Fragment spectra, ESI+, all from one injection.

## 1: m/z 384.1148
strong (>30%): 252.072 [C9H10N5O4+ from *n1cnc2c(NC(CC(=O)O)C(=O)O)ncnc21]
medium (5-30%): 162.077 [C7H8N5+] 234.061 192.051 [C7H6N5O2+] 188.055 136.061 [C5H6N5+ protonated adenine] 253.075 206.066
Annotation: Level 2: S-N6-succinyladenosine | C14H17N5O8 | [M+H]+ | C(O)C1OC(n2cnc3c(NC(CC(=O)O)C(=O)O)ncnc32)C(O)C1O No standard was run, so an isomer is possible. Class: Purine nucleosides. Retention time: 42 s.

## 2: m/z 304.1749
strong (>30%): 125.058 [C7H9O2+] 304.174 [C14H26NO6+ precursor] 85.028 [C4H5O2+] 227.091 [C11H15O5+ loss of C3H11NO]
medium (5-30%): 143.070 [C7H11O3+] 115.074 [C6H11O2+] 97.064 [C6H9O+] 144.103 126.063 245.100 [C11H17O6+ loss of C3H9N] 199.095 [C10H15O4+]
weak (<5%): 228.092
Annotation: Ion formula C14H26NO6+; adduct and structure open. Class: Fatty Acyls. Retention time: 66 s.

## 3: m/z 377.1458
strong (>30%): 243.086 377.143 [C17H21N4O6+ precursor]
medium (5-30%): 172.086 [C10H10N3+] 244.089 216.078 198.068 200.083 359.132 [C17H19N4O5+ loss of H2O]
Annotation: Riboflavin, C17H20N4O6, [M+H]+, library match (level 2). SMILES Cc1cc2nc3c(=O)[nH]c(=O)nc-3n(CC(O)C(O)C(O)CO)c2cc1C. Compound class: Organoheterocyclic compounds / Pteridines and derivatives. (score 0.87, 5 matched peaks). Retention time: 169 s.

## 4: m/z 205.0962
strong (>30%): 146.059 [C9H8NO+ loss of C2H5NO] 118.065 [C8H8N+ from *c1c[nH]c2ccccc12] 143.071 144.080 [C10H10N+ loss of CH3NO2]
medium (5-30%): 132.080 [C9H10N+ from *Cc1c[nH]c2ccccc12] 142.064 [C10H8N+ loss of CH5NO2] 170.059 [C11H8NO+ loss of H2O + NH3] 130.064 [C9H8N+ indolylmethyl (quinolinium)] 115.054 [C9H7+ loss of C2H6N2O2] 188.070 [C11H10NO2+ loss of NH3] 117.058 159.091 [C10H11N2+ tryptophan immonium] 147.062 91.053 [C7H7+] 119.067
weak (<5%): 145.082
Annotation: Neutral formula C11H12N2O2 ([M+H]+); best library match Tryptophan, SMILES NC(Cc1c[nH]c2ccccc12)C(=O)O. Belongs to Organoheterocyclic compounds / Indoles and derivatives. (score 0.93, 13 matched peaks). Retention time: 57 s.

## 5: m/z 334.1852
strong (>30%): 137.059 [C8H9O2+] 334.185 [C15H28NO7+ precursor] 85.029 [C4H5O2+] 211.097 109.064 [C7H9O+]
medium (5-30%): 155.071 [C8H11O3+] 127.074 [C7H11O2+] 215.090 [C10H15O5+] 149.058 [C9H9O2+] 144.099 113.058 [C6H9O2+] 257.102 [C12H17O6+ loss of C3H11NO] 119.049 [C8H7O+] 81.069 [C6H9+] 173.083 114.054 [C5H8NO2+] 138.062 239.092
Annotation: Ion formula C15H28NO7+; adduct and structure open. Retention time: 40 s.

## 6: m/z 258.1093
strong (>30%): 124.999 [C2H6O4P+] 184.073 [C5H15NO4P+ phosphocholine head group] 104.106 [C5H14NO+ choline]
medium (5-30%): 98.982 [H4O4P+] 86.096 [C5H12N+] 123.054 166.061 [C5H13NO3P+ from *P(=O)([O-])OCC[N+](C)(C)C] 137.043 172.953 60.082 215.139 154.939
weak (<5%): 97.030 126.062 138.019 136.061
Annotation: Neutral formula C8H20NO6P ([M+H]+); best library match Glycero-3-phosphocholine, SMILES C[N+](C)(C)CCOP(=O)([O-])OCC(O)CO. Regioisomers cannot be ruled out by MS2. (Lipids and lipid-like molecules / Glycerophospholipids). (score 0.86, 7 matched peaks). Retention time: 18 s.

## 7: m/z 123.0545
strong (>30%): 80.050 [C5H6N+ loss of HNCO] 123.055 [C6H7N2O+ precursor] 96.044 [C5H6NO+ loss of HCN] 78.034 [C5H4N+ loss of CH3NO]
medium (5-30%): 111.030 81.051
weak (<5%): 106.028 [C6H4NO+ loss of NH3]
Annotation: [M+H]+ of C6H6N2O: Nicotinamide, NC(=O)c1cccnc1. Class: Pyridines and derivatives. Retention time: 21 s.
Structure candidates for C6H6N2O [M+H]+, most likely first: Nicotinamide, NC(=O)c1cccnc1, p=91%; other, p=9%

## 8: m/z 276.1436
strong (>30%): 230.138 [C11H20NO4+ loss of CH2O2] 212.127 [C11H18NO3+ loss of CH2O2 + H2O] 112.039 [C5H6NO2+]
medium (5-30%): 258.132 [C12H20NO5+ loss of H2O] 161.068 128.109 87.032 88.038 [C3H6NO2+] 86.096 [C5H12N+] 138.053 [C7H8NO2+] 143.057 85.029 [C4H5O2+] 97.029 [C5H5O2+] 231.140 132.102 [C6H14NO2+] 194.117 [C11H16NO2+ loss of CH6O4] 170.118 [C9H16NO2+] 144.099
Annotation: Ion formula C12H22NO6+; adduct and structure open. Class: Carboxylic acids and derivatives. Retention time: 25 s.

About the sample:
Organism or sample type: Mus musculus
Acquired on: impact
Method: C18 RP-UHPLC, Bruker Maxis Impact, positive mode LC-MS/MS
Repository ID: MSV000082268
